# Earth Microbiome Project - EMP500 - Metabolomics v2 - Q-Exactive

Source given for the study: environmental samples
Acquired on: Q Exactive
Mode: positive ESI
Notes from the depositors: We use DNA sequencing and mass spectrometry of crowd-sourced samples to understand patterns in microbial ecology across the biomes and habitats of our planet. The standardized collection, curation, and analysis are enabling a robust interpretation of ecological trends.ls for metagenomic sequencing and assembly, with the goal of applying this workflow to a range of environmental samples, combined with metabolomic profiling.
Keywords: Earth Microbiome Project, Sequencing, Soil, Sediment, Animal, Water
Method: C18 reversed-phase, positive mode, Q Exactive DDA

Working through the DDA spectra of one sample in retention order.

Spectrum(Spectrum=1, Z="1+", RtS=221, ParentMz=263.1643, mz=[81.0700, 83.0493, 93.0699, 95.0855, 105.0699, 107.0855, 109.0649, 109.1012, 119.0856, 121.1012, 133.1011, 135.0805, 135.1167, 137.0961, 147.1168, 149.0961, 161.0961, 185.1324, 203.1430, 217.1584, 245.1537, 263.1641], intensity=[46, 22, 27, 42, 22, 34, 21, 36, 37, 36, 50, 17, 19, 65, 15, 42, 34, 18, 20, 18, 40, 100], ion=["C6H9+", "C5H7O+", "C7H9+", "C7H11+", "C8H9+", "C8H11+", "C7H9O+", "C8H13+", "C9H11+", "", "", "C9H11O+", "", "C9H13O+", "", "C10H13O+", "C11H13O+", "", "C14H19O+ loss of C2H4O2", "C15H21O+ loss of CH2O2", "C16H21O2+ loss of H2O", "C16H23O3+ precursor"])
Annotation: Level 3: related to the [M+H]+ ion of Isopetasol, CC(C)=C1CC2(C)C(=CC1=O)CCC(O)C2C, with +CO (+27.9949 Da). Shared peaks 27, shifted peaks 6. So [M+H]+ of C16H22O3. The scaffold is a hypothesis.

Spectrum(Spectrum=2, Z="1+", RtS=222, ParentMz=291.1812, mz=[72.0811, 81.0701, 93.0699, 95.0855, 107.0855, 109.0648, 109.1013, 114.1026, 115.0867, 119.0856, 121.1012, 133.0648, 135.0803, 145.1012, 149.0961, 161.0598, 163.1117, 231.1507, 232.1334, 273.1852, 274.1551, 291.1829], intensity=[5, 6, 5, 6, 6, 4, 5, 15, 6, 4, 5, 3, 4, 4, 4, 100, 3, 5, 6, 5, 11, 42], ion=["C4H10N+", "C6H9+", "C7H9+", "C7H11+", "C8H11+", "", "C8H13+", "C5H12N3+", "C5H11N2O+", "", "", "", "", "", "", "C10H9O2+", "", "", "C14H18NO2+ loss of CH5N3", "", "C15H20N3O2+ loss of NH3", "C15H23N4O2+ precursor"])
Annotation: Ion C15H23N4O2+, likely [M+H]+ of C15H22N4O2; structure open. Likely class: Cinnamic acids and derivatives.
Candidates for C15H22N4O2 [M+H]+, with the chance of each: COc1ccc(C=CC(=O)NCCCCNC(=N)N)cc1 (in silico): 0.16; Cc1cc(C=CC(=O)NCCCCNC(=N)N)ccc1O (in silico): 0.03; COc1cccc(C=CC(=O)NCCCCNC(=N)N)c1 (in silico): 0.03; something else: 0.78

Spectrum(Spectrum=3, Z="1+", RtS=223, ParentMz=375.2390, mz=[70.0655, 72.0810, 84.0809, 114.1026, 115.0866, 161.0598, 199.1917, 231.1495, 232.1333, 249.1600, 274.1550, 357.2293, 358.2129, 375.2393], intensity=[3, 3, 30, 14, 6, 100, 6, 6, 7, 6, 13, 10, 4, 54], ion=["", "", "C5H10N+", "C5H12N3+", "C5H11N2O+", "C10H9O2+", "C10H23N4+", "C14H19N2O+", "C14H18NO2+", "C14H21N2O2+", "C15H20N3O2+", "C20H29N4O2+ loss of H2O", "", "C20H31N4O3+ precursor"])
Annotation: Ion C20H31N4O3+, likely [M+H]+ of C20H30N4O3; structure open.
Candidates for C20H30N4O3 [M+H]+, with the chance of each: COc1ccc(C=CC(=O)NCCCCNC(=N)NCC2OC2(C)C)cc1 (in silico): 0.12; COc1ccc(C=CC(=O)NCCCCNC(=N)NCC=C(C)CO)cc1 (in silico): 0.03; something else: 0.85

Spectrum(Spectrum=4, Z="1+", RtS=225, ParentMz=312.1232, mz=[91.0540, 95.0491, 95.0855, 119.0494, 119.0852, 121.0649, 123.0445, 169.0972, 195.0802, 197.1170, 198.1205, 212.0831, 227.1067, 253.0860, 269.1166, 270.1125, 288.1231, 294.1136, 294.1727, 294.2075, 295.0963, 312.1219], intensity=[4, 4, 4, 5, 4, 7, 3, 10, 5, 6, 10, 3, 100, 19, 4, 91, 23, 4, 3, 4, 5, 42], ion=["C7H7+", "C6H7O+", "", "C8H7O+", "", "C8H9O+", "", "", "C14H11O+", "", "", "", "C15H15O2+ loss of C3H3NO2", "C16H13O3+ loss of C2H5NO", "", "C16H16NO3+ loss of C2H2O", "", "", "", "", "C18H15O4+ loss of NH3", "C18H18NO4+ precursor"])
Annotation: Ion formula probably C18H18NO4+.

Spectrum(Spectrum=5, Z="1+", RtS=226, ParentMz=290.1390, mz=[70.0655, 71.0688, 72.0811, 81.0702, 98.0601, 112.0870, 113.0904, 135.0440, 143.0492, 149.0233, 150.0266, 151.0286, 159.0807, 160.0844, 161.0596, 173.0598, 177.0910, 178.0946, 201.0546, 219.0648, 272.1282, 272.1696], intensity=[64, 14, 50, 9, 35, 21, 9, 100, 6, 16, 23, 26, 7, 9, 7, 23, 16, 18, 68, 10, 100, 7], ion=["C4H8N+", "", "C4H10N+", "C6H9+", "C5H8NO+", "", "", "C8H7O2+", "C10H7O+", "C8H5O3+", "", "", "C11H11O+", "", "C10H9O2+", "C11H9O2+", "C11H13O2+", "", "C12H9O3+ loss of C4H11NO", "C12H11O4+ loss of C4H9N", "C16H18NO3+ loss of H2O", ""])
Annotation: Ion C16H20NO4+, likely [M+H]+ of C16H19NO4; structure open. Likely class: Benzodioxoles.
Candidates for C16H19NO4 [M+H]+, with the chance of each: O=C(C=CCC(O)c1ccc2c(c1)OCO2)N1CCCC1 (in silico): 0.14; O=C(C=CC(O)Cc1ccc2c(c1)OCO2)N1CCCC1 (in silico): 0.05; something else: 0.81

Spectrum(Spectrum=6, Z="1+", RtS=227, ParentMz=288.1234, mz=[72.0811, 98.0601, 149.0234, 191.0703, 217.0497, 260.1282, 288.1230], intensity=[24, 9, 100, 8, 17, 10, 64], ion=["C4H10N+", "C5H8NO+", "C8H5O3+", "C11H11O3+ loss of C5H7NO", "C12H9O4+ loss of C4H9N", "C15H18NO3+ loss of CO", "C16H18NO4+ precursor"])
Annotation: Ion formula C16H18NO4+; adduct and structure open.

Spectrum(Spectrum=7, Z="1+", RtS=228, ParentMz=425.2184, mz=[70.0655, 72.0811, 81.0701, 95.0855, 107.0856, 109.1012, 114.1026, 115.0867, 131.1291, 135.0440, 161.0598, 295.0966, 408.1922, 425.2146], intensity=[10, 3, 2, 2, 2, 2, 8, 2, 2, 100, 10, 52, 3, 34], ion=["C4H8N+", "", "", "", "", "", "C5H12N3+", "", "", "C8H7O2+", "C10H9O2+", "C18H15O4+", "", "C23H29N4O4+ precursor"])
Annotation: Ion formula probably C23H29N4O4+.

Spectrum(Spectrum=8, Z="1+", RtS=230, ParentMz=277.1072, mz=[161.0961, 175.0754, 189.0909, 195.0651, 203.1065, 204.0780, 215.0702, 216.0781, 217.0861, 218.0938, 219.0660, 219.1014, 231.1012, 233.0808, 234.0887, 244.0729, 245.0808, 247.0603, 249.1120, 259.0965, 262.0836, 277.1071], intensity=[4, 3, 7, 17, 3, 3, 7, 4, 5, 6, 6, 10, 3, 3, 22, 5, 4, 8, 5, 5, 34, 100], ion=["C11H13O+", "C11H11O2+", "C12H13O2+ loss of C3H4O3", "C10H11O4+ loss of C5H6O", "C13H15O2+ loss of C2H2O3", "", "C13H11O3+ loss of C2H6O2", "C13H12O3+•", "C13H13O3+ loss of C2H4O2", "C13H14O3+•", "C12H11O4+ loss of C3H6O", "C13H15O3+ loss of C2H2O2", "C14H15O3+ loss of CH2O2", "C13H13O4+ loss of C2H4O", "C13H14O4+•", "C14H12O4+•", "C14H13O4+ loss of CH4O", "C13H11O5+ loss of C2H6", "C14H17O4+ loss of CO", "C15H15O4+ loss of H2O", "C14H14O5+•", "C15H17O5+ precursor"])
Annotation: Ion formula C15H17O5+; adduct and structure open.

Spectrum(Spectrum=9, Z="1+", RtS=236, ParentMz=237.1489, mz=[81.0701, 93.0699, 95.0855, 99.0441, 107.0856, 109.0648, 109.1012, 119.0856, 121.0648, 121.1011, 131.0855, 135.0804, 135.1167, 137.0598, 139.0753, 159.1169, 163.0754, 173.1325, 177.1274, 181.0859, 219.1381, 237.1485], intensity=[7, 7, 7, 5, 8, 6, 5, 4, 6, 7, 4, 6, 4, 6, 4, 29, 9, 4, 10, 16, 10, 100], ion=["C6H9+", "C7H9+", "C7H11+", "", "C8H11+", "C7H9O+", "C8H13+", "C9H11+", "C8H9O+", "", "C10H11+", "C9H11O+", "", "C8H9O2+", "C8H11O2+ loss of C6H10O", "C12H15+ loss of C2H6O3", "C10H11O2+ loss of C4H10O", "C13H17+ loss of CH2O2 + H2O", "C12H17O+ loss of C2H4O2", "C10H13O3+ loss of C4H8", "C14H19O2+ loss of H2O", "C14H21O3+ precursor"])
Annotation: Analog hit: Walleminone | C=C1CC(O)C(O)C(C)C(=O)CC2C1CC2(C)C | [M+H]+ | delta -16.0313 | -CH4. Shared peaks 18, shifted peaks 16. That gives C14H20O3 ([M+H]+). The link is tentative.

Spectrum(Spectrum=10, Z="1+", RtS=238, ParentMz=253.1072, mz=[69.0339, 81.0700, 95.0855, 97.0285, 99.0441, 107.0856, 109.1013, 119.0856, 121.1011, 133.1010, 139.0753, 151.0755, 165.0547, 174.0676, 177.0911, 189.0910, 190.0623, 205.0860, 217.0860, 235.0967, 235.1689, 253.1070], intensity=[8, 5, 6, 17, 12, 4, 4, 5, 4, 4, 6, 6, 41, 10, 9, 19, 4, 28, 14, 41, 4, 100], ion=["C4H5O+", "C6H9+", "C7H11+", "C5H5O2+", "C5H7O2+", "C8H11+", "C8H13+", "C9H11+", "", "", "C8H11O2+", "C9H11O2+", "C9H9O3+ loss of C4H8O2", "C11H10O2+•", "C11H13O2+ loss of C2H4O3", "C12H13O2+ loss of CH2O2 + H2O", "C11H10O3+•", "C12H13O3+ loss of CH4O2", "C13H13O3+ loss of 2 H2O", "C13H15O4+ loss of H2O", "", "C13H17O5+ precursor"])
Annotation: Ion C13H17O5+, likely [M+H]+ of C13H16O5; structure open.
Candidates for C13H16O5 [M+H]+, with the chance of each: COc1ccc(C(=O)C2(CO)COC2)cc1OC: 0.28; COc1ccc(C(=O)C2COCC2O)cc1OC: 0.18; something else: 0.54

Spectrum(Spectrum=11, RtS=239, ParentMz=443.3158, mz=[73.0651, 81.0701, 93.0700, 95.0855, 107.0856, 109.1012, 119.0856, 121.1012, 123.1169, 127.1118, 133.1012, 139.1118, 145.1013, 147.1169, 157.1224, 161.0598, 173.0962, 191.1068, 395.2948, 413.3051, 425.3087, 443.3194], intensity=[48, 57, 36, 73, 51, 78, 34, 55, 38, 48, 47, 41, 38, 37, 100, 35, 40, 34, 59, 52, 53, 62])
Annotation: Unknown.

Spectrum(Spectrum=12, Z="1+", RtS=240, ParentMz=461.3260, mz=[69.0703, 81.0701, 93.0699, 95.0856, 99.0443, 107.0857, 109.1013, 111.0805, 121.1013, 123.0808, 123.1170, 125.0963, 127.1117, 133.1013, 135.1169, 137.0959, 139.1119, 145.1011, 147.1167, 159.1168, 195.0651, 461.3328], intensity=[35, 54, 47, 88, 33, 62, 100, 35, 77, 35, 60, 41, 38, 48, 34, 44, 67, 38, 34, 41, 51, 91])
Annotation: Unassigned.

Spectrum(Spectrum=13, Z="1+", RtS=241, ParentMz=298.1441, mz=[55.0183, 81.0701, 91.0544, 95.0854, 105.0335, 105.0701, 107.0492, 109.1011, 119.0491, 121.0648, 131.0490, 136.0757, 149.0959, 150.0912, 163.0755, 192.1017, 225.0910, 239.1071, 256.1331, 280.2627, 281.1172, 298.1432], intensity=[5, 4, 7, 4, 6, 7, 100, 3, 9, 83, 4, 71, 3, 4, 47, 18, 23, 18, 28, 6, 25, 46], ion=["C3H3O+", "", "C7H7+", "C7H11+", "C7H5O+", "C8H9+", "C7H7O+", "", "C8H7O+", "C8H9O+", "", "C8H10NO+", "", "C9H12NO+", "C10H11O2+", "C11H14NO2+", "C15H13O2+ loss of C3H7NO", "C16H15O2+ loss of C2H5NO", "C16H18NO2+ loss of C2H2O", "", "C18H17O3+ loss of NH3", "C18H20NO3+ precursor"])
Annotation: Ion formula probably C18H20NO3+.

Spectrum(Spectrum=14, Z="1+", RtS=244, ParentMz=515.3003, mz=[81.0700, 105.0700, 107.0854, 119.0856, 131.0855, 145.1013, 159.1168, 171.1168, 173.1325, 175.1481, 183.1169, 185.1326, 191.1430, 197.1325, 201.1273, 215.1429, 219.1378, 247.1327, 261.1486, 451.2861, 469.2963, 515.2998], intensity=[10, 17, 14, 19, 16, 12, 15, 16, 44, 21, 20, 11, 44, 15, 94, 12, 17, 62, 50, 15, 16, 100], ion=["C6H9+", "C8H9+", "C8H11+", "C9H11+", "C10H11+", "C11H13+", "C12H15+", "C13H15+", "C13H17+", "C13H19+", "C14H15+", "C14H17+", "C13H19O+", "C15H17+", "C14H17O+", "C15H19O+", "C14H19O2+", "C15H19O3+", "C16H21O3+", "", "C29H41O5+ loss of CH2O2", "C30H43O7+ precursor"])
Annotation: Ion formula C30H43O7+; adduct and structure open.

Spectrum(Spectrum=15, Z="1+", RtS=251, ParentMz=549.3056, mz=[99.0804, 107.0855, 119.0855, 133.1011, 147.1168, 159.1168, 161.0962, 161.1325, 163.0753, 171.1167, 173.1326, 175.1117, 187.1120, 187.1480, 189.1272, 233.1534, 439.2840, 467.2791, 485.2898, 513.2844, 531.2953, 549.3054], intensity=[14, 15, 23, 15, 15, 28, 20, 26, 40, 17, 27, 46, 17, 56, 27, 29, 21, 47, 14, 100, 28, 85], ion=["C6H11O+", "C8H11+", "C9H11+", "", "", "C12H15+", "C11H13O+", "C12H17+", "C10H11O2+", "C13H15+", "C13H17+", "C12H15O+", "C13H15O+", "C14H19+", "C13H17O+", "C15H21O2+", "C28H39O4+", "C29H39O5+ loss of CH6O4", "C29H41O6+ loss of CH2O2 + H2O", "C30H41O7+ loss of 2 H2O", "C30H43O8+ loss of H2O", "C30H45O9+ precursor"])
Annotation: Ion formula C30H45O9+; adduct and structure open.

Spectrum(Spectrum=16, Z="1+", RtS=252, ParentMz=290.1387, mz=[70.0655, 72.0811, 135.0440, 140.1071, 149.0234, 168.1018, 191.0703, 219.0654, 272.2022, 290.1389], intensity=[5, 11, 4, 2, 10, 6, 77, 100, 2, 22], ion=["C4H8N+", "C4H10N+", "", "", "C8H5O3+", "C9H14NO2+", "C11H11O3+ loss of C5H9NO", "C12H11O4+ loss of C4H9N", "", "C16H20NO4+ precursor"])
Annotation: Ion C16H20NO4+, likely [M+H]+ of C16H19NO4; structure open. Likely class: Benzodioxoles.
Candidates for C16H19NO4 [M+H]+, with the chance of each: O=C(CCCC(=O)N1CCCC1)c1ccc2c(c1)OCO2 (in silico): 0.24; something else: 0.76

Spectrum(Spectrum=17, Z="1+", RtS=255, ParentMz=385.1647, mz=[151.0754, 165.0547, 189.0909, 217.0861, 219.1015, 355.1540, 385.1646], intensity=[100, 15, 8, 3, 3, 9, 14], ion=["C9H11O2+", "C9H9O3+", "C12H13O2+", "", "", "C21H23O5+ loss of CH2O", "C22H25O6+ precursor"])
Annotation: Ion formula C22H25O6+; adduct and structure open.

Spectrum(Spectrum=18, Z="1+", RtS=255, ParentMz=531.2948, mz=[105.0698, 107.0856, 119.0855, 131.0855, 145.1012, 163.1481, 171.1168, 173.1325, 189.1273, 191.1429, 199.1117, 213.1273, 215.1433, 217.1224, 245.1169, 259.1329, 261.1483, 263.1277, 277.1432, 485.2905, 513.2839, 531.2898], intensity=[8, 9, 9, 38, 8, 13, 18, 100, 13, 63, 19, 9, 14, 34, 8, 72, 20, 23, 8, 8, 12, 14], ion=["C8H9+", "C8H11+", "C9H11+", "C10H11+", "C11H13+", "C12H19+", "C13H15+", "C13H17+", "C13H17O+", "C13H19O+", "C14H15O+", "C15H17O+", "C15H19O+", "C14H17O2+", "C15H17O3+", "C16H19O3+", "C16H21O3+", "C15H19O4+", "C16H21O4+", "C29H41O6+ loss of CH2O2", "C30H41O7+ loss of H2O", "C30H43O8+ precursor"])
Annotation: Ion formula probably C30H43O8+.

Spectrum(Spectrum=19, Z="1+", RtS=257, ParentMz=461.1809, mz=[139.0753, 152.0467, 167.0700, 181.0858, 195.0652, 204.0783, 219.1016, 247.0966, 275.0910, 293.1018, 353.1378, 368.1621, 384.1568, 387.1819, 415.1756], intensity=[3, 3, 2, 4, 100, 3, 12, 12, 3, 12, 2, 3, 6, 2, 2], ion=["", "", "", "", "C10H11O4+", "", "C13H15O3+", "C14H15O4+", "", "C15H17O6+", "", "", "", "", ""])
Annotation: Ion formula C24H29O9+; adduct and structure open.

Spectrum(Spectrum=20, Z="1+", RtS=260, ParentMz=363.1441, mz=[67.0546, 79.0545, 81.0701, 93.0700, 95.0856, 107.0857, 109.1012, 119.0856, 121.1013, 131.0856, 137.0234, 149.0962, 165.0184, 179.0339, 191.0339, 195.0289, 205.0497, 285.1123, 303.1229, 321.1335, 345.1334, 363.1418], intensity=[14, 17, 13, 29, 12, 15, 12, 7, 36, 9, 25, 11, 30, 23, 33, 19, 38, 34, 70, 100, 10, 8], ion=["C5H7+", "C6H7+", "C6H9+", "C7H9+", "C7H11+", "C8H11+", "C8H13+", "C9H11+", "", "C10H11+", "C7H5O3+", "C10H13O+", "C8H5O4+", "C9H7O4+", "C10H7O4+", "C9H7O5+", "C11H9O4+", "C17H17O4+ loss of C2H6O3", "C17H19O5+ loss of C2H4O2", "C17H21O6+ loss of C2H2O", "C19H21O6+ loss of H2O", "C19H23O7+ precursor"])
Annotation: Ion formula C19H23O7+; adduct and structure open.

Spectrum(Spectrum=21, Z="1+", RtS=260, ParentMz=427.3207, mz=[67.0546, 69.0702, 81.0701, 93.0699, 95.0855, 107.0855, 109.1012, 119.0856, 121.1013, 123.1168, 133.1013, 135.1168, 141.1275, 145.1012, 147.1169, 159.1171, 173.0963, 191.1065, 285.1851, 315.2318, 409.3195, 427.3218], intensity=[18, 17, 36, 19, 45, 26, 100, 14, 18, 33, 24, 15, 15, 18, 14, 14, 16, 14, 17, 12, 12, 23], ion=["C5H7+", "C5H9+", "C6H9+", "C7H9+", "C7H11+", "C8H11+", "C8H13+", "C9H11+", "", "", "", "", "", "C11H13+", "", "C12H15+", "C12H13O+", "", "", "", "", "C28H43O3+ precursor"])
Annotation: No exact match. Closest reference: Oleanolic acid, CC1(C)CCC2(C(=O)O)CCC3(C)C(=CCC4C5(C)CCC(O)C(C)(C)C5CCC43C)C2C1 ([M+H]+ 457.3676), shifted by -30.0470 (-C2H6). (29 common, 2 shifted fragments) So [M+H]+ of C28H42O3. The scaffold is a hypothesis.

Spectrum(Spectrum=22, Z="1+", RtS=261, ParentMz=451.2342, mz=[70.0655, 72.0811, 95.0856, 107.0855, 112.0870, 114.1027, 121.0648, 136.0758, 161.0599, 161.0963, 213.0544, 304.1334, 321.1125, 322.1436, 332.1285, 346.1796, 371.1756, 373.1914, 374.1752, 416.1970, 433.2233, 451.2307], intensity=[78, 4, 6, 5, 32, 34, 29, 5, 18, 4, 7, 5, 19, 13, 8, 5, 7, 12, 27, 15, 100, 7], ion=["C4H8N+", "C4H10N+", "C7H11+", "C8H11+", "C5H10N3+", "C5H12N3+", "C8H9O+", "C8H10NO+", "C10H9O2+", "C11H13O+", "C13H9O3+", "C20H18NO2+", "C20H17O4+", "C20H20NO3+", "C21H18NO3+", "C23H24NO2+", "C24H23N2O2+ loss of CH8N2O2", "C24H25N2O2+ loss of CH6N2O2", "C24H24NO3+ loss of CH7N3O", "C25H26N3O3+ loss of H2O + NH3", "C25H29N4O3+ loss of H2O", "C25H31N4O4+ precursor"])
Annotation: Ion C25H31N4O4+, likely [M+H]+ of C25H30N4O4; structure open.

Spectrum(Spectrum=23, Z="1+", RtS=262, ParentMz=395.2390, mz=[69.0703, 81.0701, 93.0699, 95.0856, 107.0855, 109.1012, 119.0856, 121.1011, 133.1012, 145.1012, 147.1168, 149.1324, 157.1013, 159.1168, 161.0960, 161.1325, 201.1637, 285.1848, 333.2399, 359.2204, 377.2337, 395.2417], intensity=[10, 15, 9, 17, 13, 16, 10, 10, 11, 12, 9, 7, 7, 13, 6, 8, 9, 7, 43, 9, 14, 100], ion=["C5H9+", "C6H9+", "C7H9+", "C7H11+", "C8H11+", "C8H13+", "C9H11+", "", "", "C11H13+", "", "C11H17+", "C12H13+", "C12H15+", "C11H13O+", "C12H17+", "C15H21+", "C19H25O2+", "C19H34NaO3+ loss of CH2O3", "", "", "C20H36NaO6+ precursor"])
Annotation: Ion C20H36NaO6+, likely [M+Na]+ of C20H36O6; structure open.

Spectrum(Spectrum=24, Z="1+", RtS=262, ParentMz=316.1083, mz=[60.0449, 92.0496, 95.0856, 148.0393, 169.0760, 185.0709, 270.1027, 271.1100, 273.0902, 274.0977, 280.2631, 281.0944, 298.0975, 298.2734, 301.0855, 316.1081], intensity=[2, 1, 1, 32, 18, 2, 1, 2, 2, 6, 1, 1, 35, 1, 2, 100], ion=["", "", "", "C8H6NO2+", "C11H9N2+", "C11H9N2O+", "", "", "", "C17H12N3O+ loss of C2H2O", "", "", "C19H12N3O+ loss of H2O", "", "", "C19H14N3O2+ precursor"])
Annotation: Ion C19H14N3O2+, likely [M+H]+ of C19H13N3O2; structure open.
Candidates for C19H13N3O2 [M+H]+, with the chance of each: CC(=O)c1cnccc1C(=O)c1nccc2c1[nH]c1ccccc12: 0.18; CC1(O)c2cnccc2C(=O)c2nccc3c4ccccc4n1c23 (in silico): 0.04; something else: 0.78

Spectrum(Spectrum=25, Z="1+", RtS=264, ParentMz=355.1541, mz=[136.0519, 149.0234, 151.0754, 165.0547, 186.0675, 189.0909, 217.0860, 355.1548], intensity=[9, 5, 100, 27, 13, 12, 16, 12], ion=["", "C8H5O3+", "C9H11O2+", "C9H9O3+", "C12H10O2+•", "C12H13O2+", "C13H13O3+", "C21H23O5+ precursor"])
Annotation: Ion formula C21H23O5+; adduct and structure open.
